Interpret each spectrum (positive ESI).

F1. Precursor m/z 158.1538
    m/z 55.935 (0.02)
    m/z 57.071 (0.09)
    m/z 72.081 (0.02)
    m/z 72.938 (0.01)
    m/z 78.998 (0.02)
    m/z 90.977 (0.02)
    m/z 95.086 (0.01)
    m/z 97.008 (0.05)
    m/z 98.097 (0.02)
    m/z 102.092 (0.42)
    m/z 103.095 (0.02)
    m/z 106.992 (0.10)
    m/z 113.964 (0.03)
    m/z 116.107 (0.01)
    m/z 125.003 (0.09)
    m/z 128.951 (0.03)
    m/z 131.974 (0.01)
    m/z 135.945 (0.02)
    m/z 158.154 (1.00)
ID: The ion is C9H20NO+. Confidence 1.00. RT = 4.1 min.
Annotated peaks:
- 57.071: C4H9+
- 72.081: C4H10N+ loss of C5H10O
- 102.092: C5H12NO+ loss of C4H8
- 158.154: C9H20NO+ precursor

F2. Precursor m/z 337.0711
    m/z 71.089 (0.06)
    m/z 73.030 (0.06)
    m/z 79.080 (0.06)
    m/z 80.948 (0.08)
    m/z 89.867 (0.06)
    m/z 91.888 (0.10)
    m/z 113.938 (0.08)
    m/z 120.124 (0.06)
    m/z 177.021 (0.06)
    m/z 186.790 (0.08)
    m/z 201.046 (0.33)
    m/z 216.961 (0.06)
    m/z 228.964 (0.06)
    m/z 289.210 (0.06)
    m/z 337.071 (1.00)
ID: Unassigned. RT = 4.1 min

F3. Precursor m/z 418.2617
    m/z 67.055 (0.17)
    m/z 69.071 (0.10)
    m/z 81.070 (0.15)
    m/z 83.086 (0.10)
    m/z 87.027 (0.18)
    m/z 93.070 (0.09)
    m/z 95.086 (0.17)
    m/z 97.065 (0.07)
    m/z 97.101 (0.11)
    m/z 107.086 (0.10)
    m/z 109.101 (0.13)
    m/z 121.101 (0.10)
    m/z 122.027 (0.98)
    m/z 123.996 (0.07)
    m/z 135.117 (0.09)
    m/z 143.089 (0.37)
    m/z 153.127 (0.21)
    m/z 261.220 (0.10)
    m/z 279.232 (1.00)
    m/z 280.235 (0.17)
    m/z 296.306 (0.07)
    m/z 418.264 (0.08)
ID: C21H40NO5S+; most likely C21H39NO5S as [M+H]+. No structure assigned. Confidence 0.94. RT = 4.2 min.
Annotated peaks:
- 67.055: C5H7+
- 69.071: C5H9+
- 81.070: C6H9+
- 83.086: C6H11+
- 87.027: C4H7S+
- 93.070: C7H9+
- 95.086: C7H11+
- 97.065: C6H9O+
- 97.101: C7H13+
- 107.086: C8H11+
- 109.101: C8H13+
- 121.101: C9H13+
- 122.027: C3H8NO2S+
- 135.117: C10H15+
- 143.089: C8H15S+
- 153.127: C10H17O+
- 279.232: C18H31O2+
- 418.264: C21H40NO5S+ precursor
Structure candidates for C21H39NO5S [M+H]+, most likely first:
- CCCCCCCC(CC(=O)CCCCCCCC(=O)O)SCC(N)C(=O)O (in silico) (0.12)
- CCCCCCCCCCCCC=CC(SCC(N)C(=O)O)C(O)CC(=O)O (0.04)
- not listed (0.84)

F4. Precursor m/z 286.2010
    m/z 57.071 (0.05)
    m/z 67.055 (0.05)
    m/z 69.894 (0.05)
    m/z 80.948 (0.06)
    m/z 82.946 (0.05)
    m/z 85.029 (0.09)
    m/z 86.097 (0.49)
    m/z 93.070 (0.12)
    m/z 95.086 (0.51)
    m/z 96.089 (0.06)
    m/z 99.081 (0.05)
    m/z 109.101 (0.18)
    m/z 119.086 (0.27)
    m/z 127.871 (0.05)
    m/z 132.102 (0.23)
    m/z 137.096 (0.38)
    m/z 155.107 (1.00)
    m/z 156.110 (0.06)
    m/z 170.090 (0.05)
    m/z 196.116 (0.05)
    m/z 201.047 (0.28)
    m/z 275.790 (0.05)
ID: The ion is C15H28NO4+. Class: Carboxylic acids and derivatives. Confidence 1.00. RT = 4.2 min.
Annotated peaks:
- 57.071: C4H9+
- 67.055: C5H7+
- 85.029: C4H5O2+
- 86.097: C5H12N+
- 93.070: C7H9+
- 95.086: C7H11+
- 99.081: C6H11O+
- 109.101: C8H13+
- 119.086: C9H11+
- 132.102: C6H14NO2+
- 137.096: C9H13O+
- 155.107: C9H15O2+

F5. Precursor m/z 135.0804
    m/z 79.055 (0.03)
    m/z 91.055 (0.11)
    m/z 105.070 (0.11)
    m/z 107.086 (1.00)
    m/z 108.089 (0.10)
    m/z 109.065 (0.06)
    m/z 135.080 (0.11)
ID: The ion is C9H11O+. Class: Benzene and substituted derivatives. Confidence 1.00. RT = 4.2 min.
Annotated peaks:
- 91.055: C7H7+ loss of C2H4O
- 105.070: C8H9+ loss of CH2O
- 107.086: C8H11+ loss of CO
- 109.065: C7H9O+ loss of C2H2
- 135.080: C9H11O+ precursor

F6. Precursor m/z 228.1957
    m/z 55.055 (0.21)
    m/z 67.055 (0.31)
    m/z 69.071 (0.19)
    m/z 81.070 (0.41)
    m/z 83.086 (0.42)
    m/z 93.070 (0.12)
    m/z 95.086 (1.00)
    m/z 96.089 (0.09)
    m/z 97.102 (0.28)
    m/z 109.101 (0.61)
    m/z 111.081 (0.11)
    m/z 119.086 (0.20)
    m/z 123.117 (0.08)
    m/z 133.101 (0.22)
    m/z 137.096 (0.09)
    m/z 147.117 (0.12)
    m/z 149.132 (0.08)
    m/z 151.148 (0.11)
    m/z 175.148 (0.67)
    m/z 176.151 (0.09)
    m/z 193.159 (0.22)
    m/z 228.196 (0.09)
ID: The ion is C13H26NO2+. Class: Fatty Acyls. Confidence 1.00. RT = 4.2 min.
Annotated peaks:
- 55.055: C4H7+
- 67.055: C5H7+
- 69.071: C5H9+
- 81.070: C6H9+
- 83.086: C6H11+
- 93.070: C7H9+
- 95.086: C7H11+
- 97.102: C7H13+
- 109.101: C8H13+
- 111.081: C7H11O+
- 119.086: C9H11+
- 123.117: C9H15+
- 133.101: C10H13+ loss of C3H13NO2
- 147.117: C11H15+ loss of C2H11NO2
- 149.132: C11H17+ loss of C2H9NO2
- 151.148: C11H19+ loss of C2H7NO2
- 175.148: C13H19+ loss of 2 H2O + NH3
- 193.159: C13H21O+ loss of H2O + NH3
- 228.196: C13H26NO2+ precursor

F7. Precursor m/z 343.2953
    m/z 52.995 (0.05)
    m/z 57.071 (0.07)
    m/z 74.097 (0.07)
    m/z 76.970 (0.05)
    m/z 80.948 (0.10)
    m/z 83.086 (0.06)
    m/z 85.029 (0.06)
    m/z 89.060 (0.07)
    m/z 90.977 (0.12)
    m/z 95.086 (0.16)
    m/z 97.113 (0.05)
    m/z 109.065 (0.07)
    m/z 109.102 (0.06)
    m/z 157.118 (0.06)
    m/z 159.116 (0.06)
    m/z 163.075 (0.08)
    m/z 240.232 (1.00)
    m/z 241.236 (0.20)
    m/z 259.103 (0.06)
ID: The ion is C19H39N2O3+. Class: Carboxylic acids and derivatives. Confidence 0.99. RT = 4.2 min.
Annotated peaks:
- 57.071: C4H9+
- 74.097: C4H12N+
- 83.086: C6H11+
- 85.029: C4H5O2+
- 95.086: C7H11+
- 109.065: C7H9O+
- 109.102: C8H13+
- 163.075: C10H11O2+
- 240.232: C15H30NO+

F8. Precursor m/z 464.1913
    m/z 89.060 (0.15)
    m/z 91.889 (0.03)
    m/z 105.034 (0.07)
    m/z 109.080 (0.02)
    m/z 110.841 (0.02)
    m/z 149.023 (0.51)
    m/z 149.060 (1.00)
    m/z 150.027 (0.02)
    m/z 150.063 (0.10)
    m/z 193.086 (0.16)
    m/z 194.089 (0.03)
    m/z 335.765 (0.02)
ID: C23H30NO9+; most likely C23H26O9 as [M+NH4]+. No structure assigned. Class: Benzene and substituted derivatives. Confidence 0.99. RT = 4.3 min.
Annotated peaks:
- 89.060: C4H9O2+
- 105.034: C7H5O+
- 149.023: C8H5O3+
- 149.060: C9H9O2+
- 193.086: C11H13O3+
Structure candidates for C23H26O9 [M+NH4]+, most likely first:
- O=C(OCCOCCOC(=O)c1ccccc1C(=O)OCCOCCO)c1ccccc1 (in silico) (0.23)
- not listed (0.77)

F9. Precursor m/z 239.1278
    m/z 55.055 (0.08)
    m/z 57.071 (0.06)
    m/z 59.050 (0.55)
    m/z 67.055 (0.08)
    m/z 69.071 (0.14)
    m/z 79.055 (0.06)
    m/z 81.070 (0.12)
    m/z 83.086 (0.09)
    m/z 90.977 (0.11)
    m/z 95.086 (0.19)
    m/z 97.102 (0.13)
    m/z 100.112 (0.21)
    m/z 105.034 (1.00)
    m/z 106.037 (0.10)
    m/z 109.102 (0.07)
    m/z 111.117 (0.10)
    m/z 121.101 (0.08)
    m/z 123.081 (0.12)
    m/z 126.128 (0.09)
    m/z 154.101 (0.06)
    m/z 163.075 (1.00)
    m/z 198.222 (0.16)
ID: C13H19O4+; most likely C13H18O4 as [M+H]+. No structure assigned. Class: Benzene and substituted derivatives. Confidence 0.95. RT = 4.3 min.
Annotated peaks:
- 55.055: C4H7+
- 57.071: C4H9+
- 59.050: C3H7O+
- 67.055: C5H7+
- 69.071: C5H9+
- 79.055: C6H7+
- 81.070: C6H9+
- 83.086: C6H11+
- 95.086: C7H11+
- 97.102: C7H13+
- 105.034: C7H5O+
- 109.102: C8H13+
- 111.117: C8H15+
- 121.101: C9H13+
- 123.081: C8H11O+
- 163.075: C10H11O2+ loss of C3H8O2

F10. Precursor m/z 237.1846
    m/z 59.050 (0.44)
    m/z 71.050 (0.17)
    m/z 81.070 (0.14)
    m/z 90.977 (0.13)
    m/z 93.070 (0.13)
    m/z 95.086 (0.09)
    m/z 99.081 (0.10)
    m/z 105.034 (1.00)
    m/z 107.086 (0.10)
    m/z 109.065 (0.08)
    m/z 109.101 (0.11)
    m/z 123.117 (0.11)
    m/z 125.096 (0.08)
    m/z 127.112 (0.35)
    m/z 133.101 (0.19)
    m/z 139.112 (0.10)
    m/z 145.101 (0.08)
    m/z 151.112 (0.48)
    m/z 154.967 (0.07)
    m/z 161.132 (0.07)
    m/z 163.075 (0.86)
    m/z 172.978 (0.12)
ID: C15H25O2+; most likely C15H24O2 as [M+H]+. No structure assigned. Confidence 0.95. RT = 4.4 min.
Annotated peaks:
- 59.050: C3H7O+
- 71.050: C4H7O+
- 81.070: C6H9+
- 93.070: C7H9+
- 95.086: C7H11+
- 99.081: C6H11O+
- 105.034: C7H5O+
- 107.086: C8H11+
- 109.065: C7H9O+
- 109.101: C8H13+
- 123.117: C9H15+
- 125.096: C8H13O+
- 127.112: C8H15O+
- 133.101: C10H13+
- 139.112: C9H15O+ loss of C6H10O
- 151.112: C10H15O+ loss of C5H10O
- 161.132: C12H17+ loss of C3H8O2

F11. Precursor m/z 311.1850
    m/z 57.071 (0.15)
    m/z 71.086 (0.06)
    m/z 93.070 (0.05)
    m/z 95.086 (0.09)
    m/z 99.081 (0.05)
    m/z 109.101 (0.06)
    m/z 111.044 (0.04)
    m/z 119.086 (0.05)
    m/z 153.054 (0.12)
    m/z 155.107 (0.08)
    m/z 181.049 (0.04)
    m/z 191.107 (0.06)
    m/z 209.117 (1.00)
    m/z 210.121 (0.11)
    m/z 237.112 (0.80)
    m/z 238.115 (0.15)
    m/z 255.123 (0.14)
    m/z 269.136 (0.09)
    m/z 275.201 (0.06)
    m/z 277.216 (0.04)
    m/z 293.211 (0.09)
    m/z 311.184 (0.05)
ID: C17H27O5+; most likely C17H26O5 as [M+H]+. No structure assigned. Confidence 0.87. RT = 4.5 min.
Annotated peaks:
- 57.071: C4H9+
- 71.086: C5H11+
- 93.070: C7H9+
- 95.086: C7H11+
- 99.081: C6H11O+
- 109.101: C8H13+
- 119.086: C9H11+
- 153.054: C8H9O3+
- 155.107: C9H15O2+
- 191.107: C12H15O2+
- 209.117: C12H17O3+
- 237.112: C13H17O4+ loss of C4H10O
- 255.123: C13H19O5+ loss of C4H8
- 311.184: C17H27O5+ precursor

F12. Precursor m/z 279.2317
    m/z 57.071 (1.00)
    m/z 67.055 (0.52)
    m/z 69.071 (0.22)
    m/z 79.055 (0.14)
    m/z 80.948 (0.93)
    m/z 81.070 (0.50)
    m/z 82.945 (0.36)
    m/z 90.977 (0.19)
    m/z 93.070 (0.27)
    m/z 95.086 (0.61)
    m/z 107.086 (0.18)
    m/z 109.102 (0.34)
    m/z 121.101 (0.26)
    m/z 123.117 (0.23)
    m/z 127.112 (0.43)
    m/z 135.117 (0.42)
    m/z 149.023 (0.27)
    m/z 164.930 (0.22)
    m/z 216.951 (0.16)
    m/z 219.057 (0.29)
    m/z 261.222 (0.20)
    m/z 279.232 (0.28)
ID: The ion is C18H31O2+. Confidence 1.00. RT = 4.5 min.
Annotated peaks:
- 57.071: C4H9+
- 67.055: C5H7+
- 69.071: C5H9+
- 79.055: C6H7+
- 81.070: C6H9+
- 93.070: C7H9+
- 95.086: C7H11+
- 107.086: C8H11+
- 109.102: C8H13+
- 121.101: C9H13+
- 123.117: C9H15+
- 127.112: C8H15O+
- 135.117: C10H15+
- 261.222: C18H29O+ loss of H2O
- 279.232: C18H31O2+ precursor

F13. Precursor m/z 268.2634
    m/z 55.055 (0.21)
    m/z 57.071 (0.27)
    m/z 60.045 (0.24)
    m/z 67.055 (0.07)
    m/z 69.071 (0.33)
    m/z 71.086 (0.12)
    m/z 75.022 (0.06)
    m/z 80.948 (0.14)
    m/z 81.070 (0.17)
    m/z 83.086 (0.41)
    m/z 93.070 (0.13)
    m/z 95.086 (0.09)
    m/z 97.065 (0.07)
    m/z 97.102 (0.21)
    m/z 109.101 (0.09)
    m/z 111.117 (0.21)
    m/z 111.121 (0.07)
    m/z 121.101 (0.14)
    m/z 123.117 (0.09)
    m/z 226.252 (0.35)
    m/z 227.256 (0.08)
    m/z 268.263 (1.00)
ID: The ion is C17H34NO+. Confidence 0.99. RT = 4.6 min.
Annotated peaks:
- 55.055: C4H7+
- 57.071: C4H9+
- 60.045: C2H6NO+
- 67.055: C5H7+
- 69.071: C5H9+
- 71.086: C5H11+
- 81.070: C6H9+
- 83.086: C6H11+
- 93.070: C7H9+
- 95.086: C7H11+
- 97.065: C6H9O+
- 97.102: C7H13+
- 109.101: C8H13+
- 111.117: C8H15+
- 121.101: C9H13+
- 123.117: C9H15+
- 226.252: C15H32N+ loss of C2H2O
- 268.263: C17H34NO+ precursor

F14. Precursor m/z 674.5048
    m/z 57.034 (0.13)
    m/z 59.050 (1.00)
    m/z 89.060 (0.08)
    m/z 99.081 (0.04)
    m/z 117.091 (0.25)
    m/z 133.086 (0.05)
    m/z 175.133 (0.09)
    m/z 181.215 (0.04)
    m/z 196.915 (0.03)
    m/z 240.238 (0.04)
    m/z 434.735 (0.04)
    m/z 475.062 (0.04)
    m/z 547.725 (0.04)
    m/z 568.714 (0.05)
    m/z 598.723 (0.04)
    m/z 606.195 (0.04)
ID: PPG (11), CC(O)COC(C)COC(C)COC(C)COC(C)COC(C)COC(C)COC(C)COC(C)COC(C)COC(C)CO; C33H68O12, [M+NH4]+. No standard was run. Class: Organooxygen compounds. Confidence 0.91. RT = 4.7 min.
Annotated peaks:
- 57.034: C3H5O+
- 59.050: C3H7O+
- 89.060: C4H9O2+
- 117.091: C6H13O2+
- 133.086: C6H13O3+
- 175.133: C9H19O3+
Structure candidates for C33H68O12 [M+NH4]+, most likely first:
- PPG (11), CC(O)COC(C)COC(C)COC(C)COC(C)COC(C)COC(C)COC(C)COC(C)COC(C)COC(C)CO (0.91)
- not listed (0.09)

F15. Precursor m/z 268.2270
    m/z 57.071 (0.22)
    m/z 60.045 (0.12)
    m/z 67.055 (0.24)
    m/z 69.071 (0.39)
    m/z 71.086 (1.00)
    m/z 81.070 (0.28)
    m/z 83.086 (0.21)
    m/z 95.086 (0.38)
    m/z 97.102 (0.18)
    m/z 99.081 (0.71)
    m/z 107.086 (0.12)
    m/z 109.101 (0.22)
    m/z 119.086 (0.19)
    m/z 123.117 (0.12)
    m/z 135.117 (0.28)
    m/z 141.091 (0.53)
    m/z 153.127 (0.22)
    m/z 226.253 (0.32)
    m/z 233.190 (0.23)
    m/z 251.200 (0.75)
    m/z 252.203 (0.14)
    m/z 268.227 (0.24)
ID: The ion is C16H30NO2+. Confidence 0.96. RT = 4.7 min.
Annotated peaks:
- 57.071: C4H9+
- 60.045: C2H6NO+
- 67.055: C5H7+
- 69.071: C5H9+
- 71.086: C5H11+
- 81.070: C6H9+
- 83.086: C6H11+
- 95.086: C7H11+
- 97.102: C7H13+
- 99.081: C6H11O+
- 107.086: C8H11+
- 109.101: C8H13+
- 119.086: C9H11+
- 123.117: C9H15+
- 135.117: C10H15+
- 141.091: C8H13O2+
- 153.127: C10H17O+
- 233.190: C16H25O+ loss of H2O + NH3
- 251.200: C16H27O2+ loss of NH3
- 268.227: C16H30NO2+ precursor

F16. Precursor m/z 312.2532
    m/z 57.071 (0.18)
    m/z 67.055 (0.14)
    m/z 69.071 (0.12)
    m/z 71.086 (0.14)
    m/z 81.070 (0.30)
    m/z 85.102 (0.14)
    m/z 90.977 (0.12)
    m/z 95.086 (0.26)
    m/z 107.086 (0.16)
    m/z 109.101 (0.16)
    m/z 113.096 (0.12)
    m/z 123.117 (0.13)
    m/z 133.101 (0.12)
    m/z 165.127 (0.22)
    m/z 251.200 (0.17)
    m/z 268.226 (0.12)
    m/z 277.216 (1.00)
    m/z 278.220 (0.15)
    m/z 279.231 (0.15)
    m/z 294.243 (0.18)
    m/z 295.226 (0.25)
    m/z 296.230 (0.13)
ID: The ion is C18H34NO3+. Confidence 1.00. RT = 4.7 min.
Annotated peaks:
- 57.071: C4H9+
- 67.055: C5H7+
- 69.071: C5H9+
- 71.086: C5H11+
- 81.070: C6H9+
- 85.102: C6H13+
- 95.086: C7H11+
- 107.086: C8H11+
- 109.101: C8H13+
- 113.096: C7H13O+
- 123.117: C9H15+
- 133.101: C10H13+
- 165.127: C11H17O+
- 251.200: C16H27O2+ loss of C2H7NO
- 277.216: C18H29O2+ loss of H2O + NH3
- 294.243: C18H32NO2+ loss of H2O

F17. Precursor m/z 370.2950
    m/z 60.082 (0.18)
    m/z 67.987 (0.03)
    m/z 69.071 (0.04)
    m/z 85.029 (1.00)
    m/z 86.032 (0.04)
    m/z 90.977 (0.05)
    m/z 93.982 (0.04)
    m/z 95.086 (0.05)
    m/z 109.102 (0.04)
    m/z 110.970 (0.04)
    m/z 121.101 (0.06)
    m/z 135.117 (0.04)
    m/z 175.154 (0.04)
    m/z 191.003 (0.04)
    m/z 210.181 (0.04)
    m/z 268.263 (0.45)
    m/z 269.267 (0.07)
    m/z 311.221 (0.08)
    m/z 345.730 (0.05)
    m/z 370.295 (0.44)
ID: Lipid: CAR 14:1 (C21H39NO4, [M+H]+). RT = 4.7 min.
Annotated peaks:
- 60.082: C3H10N+
- 69.071: C5H9+
- 85.029: C4H5O2+
- 95.086: C7H11+
- 121.101: C9H13+
- 135.117: C10H15+
- 268.263: C17H34NO+
- 311.221: C18H31O4+ loss of C3H9N
- 370.295: C21H40NO4+ precursor

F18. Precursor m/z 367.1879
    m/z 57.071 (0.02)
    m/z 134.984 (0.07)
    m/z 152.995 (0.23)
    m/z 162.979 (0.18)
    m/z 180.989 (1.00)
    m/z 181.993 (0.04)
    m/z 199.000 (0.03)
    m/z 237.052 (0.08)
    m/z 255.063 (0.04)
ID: C16H32O7P+; most likely C16H31O7P as [M+H]+. No structure assigned. Class: Organic phosphonic acids and derivatives. Confidence 0.94. RT = 4.8 min.
Annotated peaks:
- 134.984: C3H4O4P+
- 152.995: C3H6O5P+
- 162.979: C4H4O5P+
- 180.989: C4H6O6P+
- 237.052: C8H14O6P+
- 255.063: C8H16O7P+
Structure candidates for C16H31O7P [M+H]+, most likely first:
- CCCCOC(=O)CC(C(=O)O)P(=O)(OCCCC)OCCCC (in silico) (0.07)
- CCCCOC(=O)CC(C(=O)OCCCC)P(=O)(OCC)OCC (in silico) (0.05)
- not listed (0.88)

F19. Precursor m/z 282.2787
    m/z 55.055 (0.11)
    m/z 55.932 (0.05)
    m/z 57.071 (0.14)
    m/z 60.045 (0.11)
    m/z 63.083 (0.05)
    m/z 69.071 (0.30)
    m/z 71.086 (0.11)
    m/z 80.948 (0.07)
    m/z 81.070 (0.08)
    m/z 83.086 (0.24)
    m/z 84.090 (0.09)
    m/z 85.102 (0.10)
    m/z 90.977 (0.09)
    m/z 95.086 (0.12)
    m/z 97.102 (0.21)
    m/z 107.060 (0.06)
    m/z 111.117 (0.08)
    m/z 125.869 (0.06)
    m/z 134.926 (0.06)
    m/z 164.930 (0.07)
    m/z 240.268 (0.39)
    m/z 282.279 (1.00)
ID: The ion is C18H36NO+. Confidence 1.00. RT = 4.8 min.
Annotated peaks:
- 55.055: C4H7+
- 57.071: C4H9+
- 60.045: C2H6NO+
- 69.071: C5H9+
- 71.086: C5H11+
- 81.070: C6H9+
- 83.086: C6H11+
- 85.102: C6H13+
- 95.086: C7H11+
- 97.102: C7H13+
- 111.117: C8H15+
- 240.268: C16H34N+ loss of C2H2O
- 282.279: C18H36NO+ precursor
Structure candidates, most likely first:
- N-[(E)-hexadec-2-enyl]acetamide, CCCCCCCCCCCCCC=CCNC(C)=O as [M+H]+ (0.26)
- N-[(2S,3R)-3-hydroxyhexadecan-2-yl]acetamide, CCCCCCCCCCCCCC(O)C(C)NC(C)=O as [M+H-H2O]+ (0.08)
- not listed (0.66)

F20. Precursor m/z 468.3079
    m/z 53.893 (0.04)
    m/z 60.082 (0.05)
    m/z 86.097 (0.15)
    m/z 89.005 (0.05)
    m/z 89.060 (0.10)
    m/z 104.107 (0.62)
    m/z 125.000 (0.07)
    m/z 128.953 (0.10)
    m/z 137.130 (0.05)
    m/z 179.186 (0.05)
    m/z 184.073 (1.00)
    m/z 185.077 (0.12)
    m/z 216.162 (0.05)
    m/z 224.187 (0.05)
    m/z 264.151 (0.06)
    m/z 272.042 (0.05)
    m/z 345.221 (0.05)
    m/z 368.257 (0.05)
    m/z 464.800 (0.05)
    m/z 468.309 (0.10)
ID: Lipid: LPC 14:0 (C22H46NO7P, [M+H]+). RT = 4.8 min.
Annotated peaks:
- 60.082: C3H10N+
- 86.097: C5H12N+
- 89.060: C4H9O2+
- 104.107: C5H14NO+
- 125.000: C2H6O4P+
- 184.073: C5H15NO4P+
- 368.257: C17H39NO5P+
- 468.309: C22H47NO7P+ precursor

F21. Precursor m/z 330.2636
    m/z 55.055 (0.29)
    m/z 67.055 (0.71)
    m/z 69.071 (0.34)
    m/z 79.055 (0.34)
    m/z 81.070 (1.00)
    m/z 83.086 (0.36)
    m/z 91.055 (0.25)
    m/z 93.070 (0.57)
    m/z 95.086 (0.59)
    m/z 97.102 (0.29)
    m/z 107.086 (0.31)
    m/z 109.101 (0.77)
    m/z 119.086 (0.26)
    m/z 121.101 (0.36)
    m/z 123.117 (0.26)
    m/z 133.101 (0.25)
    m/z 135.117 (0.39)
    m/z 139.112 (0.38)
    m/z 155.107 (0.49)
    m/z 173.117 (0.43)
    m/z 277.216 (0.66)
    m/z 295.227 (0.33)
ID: C18H36NO4+; most likely C18H32O4 as [M+NH4]+. No structure assigned. Confidence 0.99. RT = 4.8 min.
Annotated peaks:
- 55.055: C4H7+
- 67.055: C5H7+
- 69.071: C5H9+
- 79.055: C6H7+
- 81.070: C6H9+
- 83.086: C6H11+
- 91.055: C7H7+
- 93.070: C7H9+
- 95.086: C7H11+
- 97.102: C7H13+
- 107.086: C8H11+
- 109.101: C8H13+
- 119.086: C9H11+
- 121.101: C9H13+
- 123.117: C9H15+
- 133.101: C10H13+
- 135.117: C10H15+
- 139.112: C9H15O+
- 155.107: C9H15O2+
- 173.117: C9H17O3+
- 277.216: C18H29O2+ loss of 2 H2O + NH3
- 295.227: C18H31O3+ loss of H2O + NH3

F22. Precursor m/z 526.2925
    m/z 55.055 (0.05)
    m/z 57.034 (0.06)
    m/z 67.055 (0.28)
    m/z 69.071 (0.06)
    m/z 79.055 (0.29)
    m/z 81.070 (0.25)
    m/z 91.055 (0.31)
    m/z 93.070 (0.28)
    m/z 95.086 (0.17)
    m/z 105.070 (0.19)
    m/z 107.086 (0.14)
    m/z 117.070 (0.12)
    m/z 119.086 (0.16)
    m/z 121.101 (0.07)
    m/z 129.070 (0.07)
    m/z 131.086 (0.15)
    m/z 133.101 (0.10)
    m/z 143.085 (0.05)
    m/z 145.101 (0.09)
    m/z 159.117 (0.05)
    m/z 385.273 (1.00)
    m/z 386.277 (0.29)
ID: Lipid: LPE 22:6 (C27H44NO7P, [M+H]+). RT = 5.0 min.
Annotated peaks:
- 55.055: C4H7+
- 57.034: C3H5O+
- 67.055: C5H7+
- 69.071: C5H9+
- 79.055: C6H7+
- 81.070: C6H9+
- 91.055: C7H7+
- 93.070: C7H9+
- 95.086: C7H11+
- 105.070: C8H9+
- 107.086: C8H11+
- 117.070: C9H9+
- 119.086: C9H11+
- 121.101: C9H13+
- 129.070: C10H9+
- 131.086: C10H11+
- 133.101: C10H13+
- 143.085: C11H11+
- 145.101: C11H13+
- 159.117: C12H15+
- 385.273: C25H37O3+

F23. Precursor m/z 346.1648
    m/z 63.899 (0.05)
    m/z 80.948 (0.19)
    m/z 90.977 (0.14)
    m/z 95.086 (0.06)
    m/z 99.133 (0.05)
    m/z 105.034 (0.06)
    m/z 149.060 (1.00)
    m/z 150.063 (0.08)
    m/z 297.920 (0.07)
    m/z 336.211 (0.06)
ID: C19H24NO5+; most likely C19H20O5 as [M+NH4]+. No structure assigned. Confidence 0.95. RT = 5.1 min.
Annotated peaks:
- 95.086: C7H11+
- 105.034: C7H5O+
- 149.060: C9H9O2+
Structure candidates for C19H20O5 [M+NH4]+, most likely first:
- 3-(2-benzoyloxyethoxy)propyl benzoate, O=C(OCCCOCCOC(=O)c1ccccc1)c1ccccc1 (0.29)
- 2-(2-benzoyloxypropoxy)ethyl benzoate, CC(COCCOC(=O)c1ccccc1)OC(=O)c1ccccc1 (0.20)
- 2-(1-benzoyloxypropan-2-yloxy)ethyl benzoate, CC(COC(=O)c1ccccc1)OCCOC(=O)c1ccccc1 (0.06)
- not listed (0.45)

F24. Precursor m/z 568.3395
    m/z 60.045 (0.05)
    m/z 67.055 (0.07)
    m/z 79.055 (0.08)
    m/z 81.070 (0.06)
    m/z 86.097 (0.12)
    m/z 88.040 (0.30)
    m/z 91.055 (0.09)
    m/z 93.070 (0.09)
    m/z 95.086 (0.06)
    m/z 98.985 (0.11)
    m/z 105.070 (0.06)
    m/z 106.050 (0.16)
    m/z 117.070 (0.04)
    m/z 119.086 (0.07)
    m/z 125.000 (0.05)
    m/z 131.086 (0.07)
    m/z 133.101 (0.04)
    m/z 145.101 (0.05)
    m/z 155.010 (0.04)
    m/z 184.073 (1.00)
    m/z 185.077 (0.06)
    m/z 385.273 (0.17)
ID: lysophosphatidylcholine; LPC 22:6; C30H50NO7P; [M+H]+. RT = 5.1 min.
Annotated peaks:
- 60.045: C2H6NO+
- 67.055: C5H7+
- 79.055: C6H7+
- 81.070: C6H9+
- 86.097: C5H12N+
- 88.040: C3H6NO2+
- 91.055: C7H7+
- 93.070: C7H9+
- 95.086: C7H11+
- 98.985: H4O4P+
- 105.070: C8H9+
- 106.050: C3H8NO3+
- 119.086: C9H11+
- 125.000: C2H6O4P+
- 131.086: C10H11+
- 145.101: C11H13+
- 155.010: C3H8O5P+
- 184.073: C5H15NO4P+
- 385.273: C25H37O3+

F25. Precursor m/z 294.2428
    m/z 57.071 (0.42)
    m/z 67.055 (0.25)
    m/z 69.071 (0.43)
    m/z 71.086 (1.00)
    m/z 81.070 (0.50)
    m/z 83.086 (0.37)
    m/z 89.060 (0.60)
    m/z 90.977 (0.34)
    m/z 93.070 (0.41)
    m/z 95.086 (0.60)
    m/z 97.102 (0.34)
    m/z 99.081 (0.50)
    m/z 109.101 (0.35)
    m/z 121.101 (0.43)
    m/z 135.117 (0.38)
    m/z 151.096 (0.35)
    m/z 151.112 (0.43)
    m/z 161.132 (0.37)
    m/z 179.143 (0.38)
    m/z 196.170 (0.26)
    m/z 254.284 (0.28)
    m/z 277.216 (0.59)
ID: The ion is C18H32NO2+. Confidence 1.00. RT = 5.1 min.
Annotated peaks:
- 57.071: C4H9+
- 67.055: C5H7+
- 69.071: C5H9+
- 71.086: C5H11+
- 81.070: C6H9+
- 83.086: C6H11+
- 93.070: C7H9+
- 95.086: C7H11+
- 97.102: C7H13+
- 99.081: C6H11O+
- 109.101: C8H13+
- 121.101: C9H13+
- 135.117: C10H15+
- 151.112: C10H15O+
- 161.132: C12H17+
- 179.143: C12H19O+
- 196.170: C12H22NO+ loss of C6H10O
- 277.216: C18H29O2+ loss of NH3

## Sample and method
Source: Homo sapiens
MS platform: Q Exactive
Study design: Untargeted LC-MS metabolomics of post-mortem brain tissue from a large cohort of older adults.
Sample: material: brain tissue
Title: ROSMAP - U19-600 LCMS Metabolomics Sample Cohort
Tags: brain
Repository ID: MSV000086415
